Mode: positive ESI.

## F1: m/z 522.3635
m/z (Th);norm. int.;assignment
57.0706;0.025;
59.0497;0.028;
71.0857;0.031;
80.9485;0.032;
83.0857;0.038;
89.0597;0.039;
97.1012;0.045;C7H13+
105.9929;0.025;
106.0500;0.103;C3H8NO3+
118.0502;0.131;C4H8NO3+
123.1173;0.027;
226.0446;0.027;
254.2842;0.841;C17H36N+
255.2885;0.049;
342.3009;1.000;C20H40NO3+
343.3023;0.046;
360.3105;0.468;C20H42NO4+
361.3127;0.039;
Assignment: C26H52NO9+; most likely C26H51NO9 as [M+H]+. No structure assigned. Estimated probability 0.96. RT 4.2 min.

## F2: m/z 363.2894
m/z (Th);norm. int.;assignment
57.0340;0.416;C3H5O+
67.0546;0.431;C5H7+
75.0443;0.383;C3H7O2+
79.0544;0.304;C6H7+
81.0700;0.602;C6H9+
91.0542;0.356;C7H7+
93.0545;0.260;C3H9O3+
93.0699;0.438;C7H9+
95.0855;0.577;C7H11+
105.0699;0.395;C8H9+
107.0856;0.268;C8H11+
109.1012;0.203;C8H13+
119.0857;0.448;C9H11+
121.1013;0.508;C9H13+
131.0856;0.422;C10H11+
133.1012;0.545;C10H13+
135.1167;0.354;C10H15+
145.1015;0.405;C11H13+
147.1168;0.323;C11H15+
149.1327;0.254;C11H17+
159.1170;0.538;C12H15+
161.1327;0.944;C12H17+
173.1326;0.779;C13H17+
175.1481;0.480;C13H19+
187.1483;0.226;C14H19+
189.1641;0.333;C14H21+
271.2420;0.580;C20H31+ (loss of C3H8O3)
363.2903;1.000;C23H39O3+ precursor
Assignment: Formula only (level 4): ion C23H39O3+; adduct uncertain. RT 4.2 min.

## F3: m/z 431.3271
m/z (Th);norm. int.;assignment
67.0547;0.041;C5H7+
74.0605;0.031;
81.0702;0.039;C6H9+
84.0809;1.000;C5H10N+
87.0442;0.037;
89.0598;0.219;
91.0543;0.081;C7H7+
93.0701;0.041;C7H9+
98.9845;0.027;
105.0700;0.042;C8H9+
107.0853;0.029;C8H11+
117.0698;0.029;C9H9+
119.0855;0.124;C9H11+
128.0705;0.085;
129.1022;0.263;C6H13N2O+
130.0864;0.426;C6H12NO2+
131.0855;0.043;C10H11+
133.0648;0.115;
133.0860;0.109;
133.1015;0.049;C10H13+
135.0806;0.032;
147.1129;0.156;C6H15N2O2+
159.1173;0.029;C12H15+
431.3268;0.117;C26H43N2O3+ precursor
Assignment: [M+H]+ of C26H42N2O3. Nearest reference: FA 20:5 amide of lysine; the fit is partial. Double-bond position and branching are not determined. Class: N-acyl amide. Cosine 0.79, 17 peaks. RT 4.2 min.

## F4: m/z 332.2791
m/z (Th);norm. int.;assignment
55.0547;0.045;C4H7+
57.0704;0.051;C4H9+
69.0702;0.104;C5H9+
71.0858;0.036;
81.0699;0.027;
83.0857;0.101;C6H11+
85.1013;0.025;
88.0394;0.033;
91.0543;0.045;C7H7+
95.0855;0.021;
97.1012;0.083;C7H13+
106.0499;0.131;C3H8NO3+
111.1168;0.021;
118.0499;0.181;C4H8NO3+
149.0597;0.027;
226.2531;1.000;C15H32N+
227.2563;0.074;
240.2685;0.023;
276.1590;0.159;
296.2579;0.020;
314.2684;0.791;C18H36NO3+ (loss of H2O)
315.2720;0.081;
332.2794;0.102;C18H38NO4+ precursor
Assignment: Best ion formula, uncertain: C18H38NO4+. Estimated probability 0.63. RT 4.2 min.

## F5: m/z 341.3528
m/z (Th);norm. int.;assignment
57.0704;0.034;
69.0702;0.046;C5H9+
71.0859;0.024;
81.0700;0.021;
83.0857;0.021;
86.0966;1.000;C5H12N+
87.0998;0.026;
95.0855;0.032;
103.1230;0.110;C5H15N2+
109.1013;0.021;
324.3260;0.229;C21H42NO+ (loss of NH3)
325.3291;0.026;
341.3531;0.972;C21H45N2O+ precursor
Assignment: C21H45N2O+; most likely C21H44N2O as [M+H]+. No structure assigned. Likely class: Fatty Acyls. Estimated probability 0.99. RT 4.3 min.
Structure candidates for C21H44N2O [M+H]+, most likely first: N-(5-aminopentyl)hexadecanamide, CCCCCCCCCCCCCCCC(=O)NCCCCCN (in silico) 11% | something else 89%

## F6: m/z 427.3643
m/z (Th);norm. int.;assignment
57.0704;0.020;C4H9+
60.0561;0.045;
70.0655;0.190;C4H8N+
71.0494;0.017;C4H7O+
71.0859;0.018;C5H11+
72.0812;0.019;C4H10N+
81.0702;0.018;C6H9+
83.0857;0.016;C6H11+
95.0856;0.026;C7H11+
97.1014;0.012;C7H13+
109.1011;0.016;C8H13+
112.0870;0.100;C5H10N3+
113.0710;0.026;C5H9N2O+
114.1027;0.028;C5H12N3+
115.0867;0.102;C5H11N2O+
116.0707;0.141;C5H10NO2+
123.1166;0.010;
130.0975;0.027;C5H12N3O+
157.1087;0.015;C6H13N4O+
158.0926;0.309;C6H12N3O2+
175.1191;0.174;C6H15N4O2+
270.2802;0.012;
367.3328;0.024;C22H43N2O2+ (loss of CH4N2O)
368.3162;0.092;C22H42NO3+ (loss of CH5N3)
369.3195;0.010;
409.3539;0.014;C23H45N4O2+ (loss of H2O)
410.3379;0.086;C23H44N3O3+ (loss of NH3)
427.3647;1.000;C23H47N4O3+ precursor
Assignment: C23H47N4O3+; most likely C23H46N4O3 as [M+H]+. No structure assigned. Likely class: Carboxylic acids and derivatives. Estimated probability 0.96. RT 4.3 min.
Structure candidates for C23H46N4O3 [M+H]+, most likely first: CCCCCCCCCCCCCCCCC(=O)NC(CCCNC(=N)N)C(=O)O (in silico) 12% | something else 88%

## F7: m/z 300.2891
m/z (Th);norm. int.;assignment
55.0548;0.029;
57.0704;0.032;
69.0703;0.049;C5H9+
81.0701;0.020;
83.0858;0.059;C6H11+
89.0598;0.151;
97.1012;0.025;
133.0861;0.097;
177.1123;0.031;
254.2842;1.000;C17H36N+ (loss of CH2O2)
255.2874;0.074;
282.2788;0.023;
283.1750;0.066;
300.2895;0.124;C18H38NO2+ precursor
Assignment: C18H38NO2+; most likely C18H37NO2 as [M+H]+. No structure assigned. Estimated probability 0.83. RT 4.3 min.
Structure candidates for C18H37NO2 [M+H]+, most likely first: 2-aminooctadecanoic acid, CCCCCCCCCCCCCCCCC(N)C(=O)O 6% | 3-dehydro-sphinganine, CCCCCCCCCCCCCCCC(=O)C(N)CO 5% | something else 89%

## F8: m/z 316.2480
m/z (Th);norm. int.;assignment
57.0703;0.113;C4H9+
60.0448;0.392;C2H6NO+
67.0546;0.023;C5H7+
69.0704;0.063;C5H9+
71.0858;0.095;C5H11+
81.0701;0.092;C6H9+
83.0859;0.071;C6H11+
85.1013;0.076;C6H13+
88.0396;0.101;C3H6NO2+
93.0699;0.025;
95.0857;0.141;C7H11+
97.1015;0.030;C7H13+
106.0499;1.000;C3H8NO3+
106.0863;0.023;
107.0853;0.023;
109.1015;0.076;C8H13+
123.1170;0.033;C9H15+
133.0652;0.029;
149.0600;0.057;
269.1908;0.024;
269.3014;0.038;
270.1930;0.026;
298.3104;0.078;
Assignment: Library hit: CCCCCCCCCCCCCC(=O)NC(CO)C(=O)O; C17H33NO4; [M+H]+. Branching and double-bond position are not determined by this spectrum. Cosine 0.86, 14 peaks. RT 4.3 min.

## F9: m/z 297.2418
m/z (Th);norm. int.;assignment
55.0547;0.086;C4H7+
57.0703;0.301;C4H9+
69.0702;0.429;C5H9+
71.0859;0.240;C5H11+
81.0701;0.312;C6H9+
83.0853;0.297;C6H11+
87.0442;0.667;C4H7O2+
95.0855;0.569;C7H11+
97.1012;0.155;C7H13+
107.0859;0.143;C8H11+
109.1012;0.916;C8H13+
111.0804;0.167;C7H11O+
111.1172;0.155;C8H15+
121.1014;0.365;C9H13+
123.1169;0.323;C9H15+
133.0650;0.711;
135.1169;0.267;C10H15+
137.0964;0.348;
139.1117;0.174;C9H15O+
149.1327;0.522;C11H17+
175.0966;0.148;
219.2110;0.157;
232.9274;0.257;
233.2260;0.232;
241.1354;0.094;
261.2226;0.288;
279.2316;1.000;C18H31O2+ (loss of H2O)
280.2304;0.183;
Assignment: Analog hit: FA 18:1 | [M+H-H2O]+ | delta +31.9898 | +O2. (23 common, 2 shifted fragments) That gives C18H33O3+. The scaffold is a hypothesis. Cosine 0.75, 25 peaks. RT 4.3 min.

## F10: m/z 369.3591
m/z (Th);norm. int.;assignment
57.0339;0.049;C3H5O+
57.0704;0.112;C4H9+
71.0858;0.080;C5H11+
72.0811;0.111;C4H10N+
75.0443;0.169;
81.0700;0.024;C6H9+
84.9599;0.071;
85.1011;0.061;C6H13+
87.0440;0.042;
95.0855;0.023;C7H11+
97.0759;0.020;C5H9N2+
98.0001;0.020;
98.9843;0.090;
109.1012;0.025;C8H13+
114.1025;0.184;C5H12N3+
115.0863;0.026;C5H11N2O+
173.0213;0.038;
241.1466;0.022;
259.1577;0.049;
264.2679;0.040;C18H34N+
283.1569;0.105;
301.1673;0.046;
309.3257;0.119;C20H41N2+ (loss of CH4N2O)
310.3095;0.365;C20H40NO+ (loss of CH5N3)
311.3145;0.026;
329.1631;0.040;
352.3313;0.176;C21H42N3O+ (loss of NH3)
369.3590;1.000;C21H45N4O+ precursor
Assignment: C21H45N4O+; most likely C21H44N4O as [M+H]+. No structure assigned. Estimated probability 0.86. RT 4.3 min.
Structure candidates for C21H44N4O [M+H]+, most likely first: N-[4-(diaminomethylideneamino)butyl]hexadecanamide, CCCCCCCCCCCCCCCC(=O)NCCCCN=C(N)N 19% | something else 81%

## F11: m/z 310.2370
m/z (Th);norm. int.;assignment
55.0547;0.260;C4H7+
57.0703;0.540;C4H9+
67.0546;0.504;C5H7+
69.0703;0.305;C5H9+
70.0656;0.262;C4H8N+
71.0859;0.271;C5H11+
73.0287;0.404;C3H5O2+
81.0701;0.630;C6H9+
83.0858;0.524;C6H11+
85.0285;0.729;C4H5O2+
89.0597;0.814;
93.0700;0.476;C7H9+
95.0855;0.418;C7H11+
107.0852;0.158;C8H11+
109.1016;0.244;C8H13+
115.0391;0.639;C5H7O3+
117.0700;0.165;C9H9+
119.0858;0.162;C9H11+
121.1012;0.144;C9H13+
133.0861;0.295;
135.1170;0.283;C10H15+
150.1277;0.823;C10H16N+
159.1168;0.259;C12H15+
176.1439;0.432;C12H18N+
204.1385;0.333;
221.1177;0.510;
222.1490;0.637;C13H20NO2+ (loss of C5H12O)
292.2266;1.000;C18H30NO2+ (loss of H2O)
Assignment: Ion formula C18H32NO3+; adduct and structure open. Estimated probability 0.96. RT 4.4 min.

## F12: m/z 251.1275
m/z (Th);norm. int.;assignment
80.9481;0.022;
81.0701;0.050;C6H9+
95.0857;0.045;C7H11+
105.0700;0.023;
121.1008;0.022;
133.0649;1.000;C9H9O+
134.0677;0.045;
136.0618;0.113;
222.1857;0.073;
223.1889;0.021;
Assignment: Ion formula C14H19O4+; adduct and structure open. Estimated probability 1.00. RT 4.4 min.

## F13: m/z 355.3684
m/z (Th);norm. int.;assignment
57.0704;0.032;
69.0702;0.050;
71.0859;0.022;
81.0700;0.025;C6H9+
83.0857;0.027;C6H11+
86.0966;1.000;C5H12N+
87.0998;0.022;
89.0599;0.022;
95.0856;0.033;C7H11+
97.1012;0.021;C7H13+
103.1230;0.103;C5H15N2+
109.1013;0.027;C8H13+
338.3417;0.209;C22H44NO+ (loss of NH3)
355.3687;0.979;C22H47N2O+ precursor
Assignment: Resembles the [M+H]+ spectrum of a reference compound (CCCCCCCCCCCCCCC(=O)NCCCCCN, m/z 327.3370); the precursor differs by +C2H4. 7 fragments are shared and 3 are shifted. Likely C22H46N2O, observed as [M+H]+. Most simply C2H4 more (chain two carbons longer, or two methyls), position undetermined. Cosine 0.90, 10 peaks. RT 4.4 min.

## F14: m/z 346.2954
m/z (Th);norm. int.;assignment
55.0547;0.041;C4H7+
57.0704;0.047;C4H9+
69.0702;0.096;C5H9+
71.0858;0.034;
83.0857;0.091;C6H11+
85.1013;0.024;
88.0394;0.025;
97.1012;0.082;C7H13+
106.0499;0.150;C3H8NO3+
111.1169;0.027;
118.0499;0.187;C4H8NO3+
240.2687;1.000;C16H34N+
241.2721;0.061;
310.2737;0.024;
328.2845;0.822;C19H38NO3+ (loss of H2O)
329.2877;0.063;
346.2955;0.109;C19H40NO4+ precursor
Assignment: C19H40NO4+; most likely C19H39NO4 as [M+H]+. No structure assigned. Estimated probability 0.98. RT 4.5 min.

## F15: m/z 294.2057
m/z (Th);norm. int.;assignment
57.0704;0.189;C4H9+
161.0962;0.318;C11H13O+
165.0549;0.154;C9H9O3+
175.1115;0.085;C12H15O+
179.1069;0.070;C11H15O2+
203.1068;0.401;
221.1175;1.000;C13H17O3+ (loss of C4H11N)
222.1203;0.076;
277.1804;0.034;
Assignment: Ion formula C17H28NO3+; adduct and structure open. Likely class: Benzene and substituted derivatives. Estimated probability 1.00. RT 4.5 min.

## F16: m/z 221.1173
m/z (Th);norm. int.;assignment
57.0705;0.259;C4H9+
71.0494;0.054;C4H7O+
71.0859;0.070;C5H11+
73.0285;0.058;C3H5O2+
87.0445;0.090;C4H7O2+
90.9768;0.280;
95.0854;0.075;C7H11+
111.9685;0.053;
137.0601;0.115;C8H9O2+ (loss of C5H8O)
139.9640;0.053;
143.0733;0.114;
147.0805;0.073;C10H11O+ (loss of C3H6O2)
161.0963;1.000;C11H13O+ (loss of C2H4O2)
162.1004;0.071;
163.1116;0.056;C11H15O+ (loss of C2H2O2)
165.0549;0.788;C9H9O3+ (loss of C4H8)
165.0919;0.059;C10H13O2+ (loss of C3H4O)
175.1121;0.192;C12H15O+ (loss of CH2O2)
179.1063;0.618;C11H15O2+ (loss of C2H2O)
193.1220;0.062;C12H17O2+ (loss of CO)
203.1070;0.176;C13H15O2+ (loss of H2O)
221.1171;0.869;C13H17O3+ precursor
Assignment: Ion formula C13H17O3+; adduct and structure open. Estimated probability 1.00. RT 4.5 min.

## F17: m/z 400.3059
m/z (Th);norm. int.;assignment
55.0546;0.077;C4H7+
57.0704;0.788;C4H9+
59.0608;0.081;
69.0703;0.079;C5H9+
71.0859;0.498;C5H11+
73.0287;0.632;C3H5O2+
83.0856;0.085;C6H11+
84.0810;0.112;
85.1012;0.242;C6H13+
87.0438;0.085;C4H7O2+
89.0597;1.000;
95.0495;0.068;C6H7O+
101.0598;0.075;C5H9O2+
111.0446;0.060;C6H7O2+
119.0854;0.069;C9H11+
121.0648;0.987;C8H9O+
133.0644;0.081;C9H9O+
133.0859;0.486;
165.0910;0.783;C10H13O2+
177.1114;0.089;
183.1031;0.180;
199.0735;0.139;
209.1169;0.067;C12H17O3+
215.0574;0.065;
257.1378;0.605;C13H21O5+
271.1542;0.907;C14H23O5+
352.3227;0.266;
364.3220;0.119;
Assignment: Ion formula C22H42NO5+; adduct and structure open. Likely class: Benzene and substituted derivatives. Estimated probability 1.00. RT 4.5 min.

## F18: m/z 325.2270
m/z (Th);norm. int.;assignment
69.0701;0.011;
80.9479;0.021;
81.0701;0.011;
87.0443;0.034;
95.0852;0.016;C7H11+
105.0698;0.011;
109.1016;0.013;
121.1009;0.014;
127.0754;0.015;
145.1006;0.016;C11H13+
147.1170;0.014;
148.0758;0.016;C9H10NO+
176.1070;0.374;C11H14NO+
177.1098;0.013;
187.1485;0.078;C14H19+
195.0478;0.011;
203.1784;0.012;
205.1589;0.018;C14H21O+
215.1435;0.036;C15H19O+
233.1535;0.051;
265.1793;0.011;
281.1332;0.014;
281.1642;0.330;C18H21N2O+ (loss of C3H8)
282.1660;0.013;
293.1750;0.013;
296.1880;0.158;C19H24N2O+•
297.1924;0.010;
325.2271;1.000;C21H29N2O+ precursor
Assignment: Ion formula C21H29N2O+; adduct and structure open. Likely class: Benzene and substituted derivatives. Estimated probability 1.00. RT 4.5 min.

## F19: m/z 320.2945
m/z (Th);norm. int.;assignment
55.0547;0.084;C4H7+
56.0500;0.063;C3H6N+
57.0704;0.061;C4H9+
67.0546;0.470;C5H7+
69.0702;0.093;C5H9+
79.0545;0.265;C6H7+
81.0701;0.875;C6H9+
83.0855;0.180;C6H11+
91.0544;0.350;C7H7+
93.0700;0.440;C7H9+
95.0855;0.630;C7H11+
97.1012;0.060;C7H13+
105.0697;0.207;C8H9+
107.0852;0.302;C8H11+
109.1012;0.264;C8H13+
117.0697;0.064;C9H9+
119.0857;0.372;C9H11+
121.1015;0.426;C9H13+
131.0853;0.254;C10H11+
133.1011;0.307;C10H13+
135.1170;0.086;C10H15+
145.1010;0.243;C11H13+
159.1173;0.207;C12H15+
161.1326;0.174;C12H17+
173.1323;0.451;C13H17+
274.8549;0.051;
302.2840;0.448;C21H36N+ (loss of H2O)
320.2945;1.000;C21H38NO+ precursor
Assignment: Ion formula C21H38NO+; adduct and structure open. Estimated probability 0.98. RT 4.5 min.

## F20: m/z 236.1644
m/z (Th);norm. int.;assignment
55.0547;0.054;C4H7+
57.0704;0.131;C4H9+
81.0700;0.093;C6H9+
83.0856;0.057;C6H11+
93.0699;0.071;C7H9+
107.0853;0.020;C8H11+
108.0806;0.021;C7H10N+
109.0647;0.042;C7H9O+
120.0809;0.104;C8H10N+
122.0966;0.034;C8H12N+
134.0960;0.042;C9H12N+
136.0757;0.036;C8H10NO+
138.0911;0.039;C8H12NO+ (loss of C6H10O)
147.0679;0.021;
148.0756;0.021;C9H10NO+ (loss of C5H12O)
162.0914;0.154;C10H12NO+ (loss of C4H10O)
163.0994;0.292;C10H13NO+•
166.0864;0.194;C9H12NO2+ (loss of C5H10)
172.9777;0.057;
176.1435;0.407;C12H18N+ (loss of C2H4O2)
178.1226;0.020;C11H16NO+ (loss of C3H6O)
190.1590;0.039;C13H20N+ (loss of CH2O2)
191.1667;0.241;C13H21N+•
203.1292;0.019;
208.1703;0.066;C13H22NO+ (loss of CO)
213.9414;0.031;
219.1616;0.076;C14H21NO+•
236.1645;1.000;C14H22NO2+ precursor
Assignment: Ion formula C14H22NO2+; adduct and structure open. Estimated probability 0.96. RT 4.5 min.
Structure candidates for C14H21NO2 [M+H]+, most likely first: 2,6-ditert-butyl-4-nitrosophenol, CC(C)(C)c1cc(N=O)cc(C(C)(C)C)c1O 30% | something else 70%

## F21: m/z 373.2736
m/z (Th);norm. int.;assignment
69.0338;0.191;C4H5O+
69.0703;0.150;C5H9+
81.0700;0.265;C6H9+
83.0856;0.126;C6H11+
89.0598;0.321;
93.0700;0.272;C7H9+
95.0855;0.227;C7H11+
97.1014;0.139;C7H13+
107.0857;0.346;C8H11+
109.1013;0.197;C8H13+
121.1012;0.309;C9H13+
133.0859;0.158;
133.1012;0.242;C10H13+
135.1169;0.294;C10H15+
145.1014;0.123;C11H13+
147.1170;0.277;C11H15+
149.1326;0.192;C11H17+
159.1166;0.166;C12H15+
161.1328;0.191;C12H17+
175.1483;0.284;C13H19+
189.1636;0.142;C14H21+
253.1951;0.487;C19H25+
271.2052;0.374;C19H27O+
289.2158;1.000;C19H29O2+ (loss of C5H8O)
290.2201;0.180;
337.2520;0.308;C24H33O+ (loss of 2 H2O)
355.2632;0.488;C24H35O2+ (loss of H2O)
373.2740;0.772;C24H37O3+ precursor
Assignment: Ion formula C24H37O3+; adduct and structure open. Likely class: Steroids and steroid derivatives. Estimated probability 0.99. RT 4.6 min.

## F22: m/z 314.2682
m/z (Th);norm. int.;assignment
57.0704;0.083;C4H9+
69.0703;0.057;C5H9+
71.0858;0.066;C5H11+
81.0702;0.052;C6H9+
83.0858;0.029;
86.0602;1.000;C4H8NO+
87.0441;0.079;C4H7O2+
91.0543;0.475;C7H7+
92.0576;0.114;
95.0858;0.041;C7H11+
97.1015;0.031;
104.0706;0.254;C4H10NO2+
149.0235;0.206;
149.0599;0.084;
150.0272;0.038;
254.2493;0.039;
272.2588;0.056;C16H34NO2+ (loss of C2H2O)
282.2443;0.038;
314.2699;0.050;C18H36NO3+ precursor
Assignment: C18H36NO3+; most likely C18H35NO3 as [M+H]+. No structure assigned. Estimated probability 0.82. RT 4.6 min.

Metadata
Source given for the study: environmental samples
Instrument: Q Exactive
Preparation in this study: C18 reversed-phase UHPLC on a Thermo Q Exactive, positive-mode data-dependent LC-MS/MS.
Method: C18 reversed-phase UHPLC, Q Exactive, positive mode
Study: EMP 500 Metabolomics
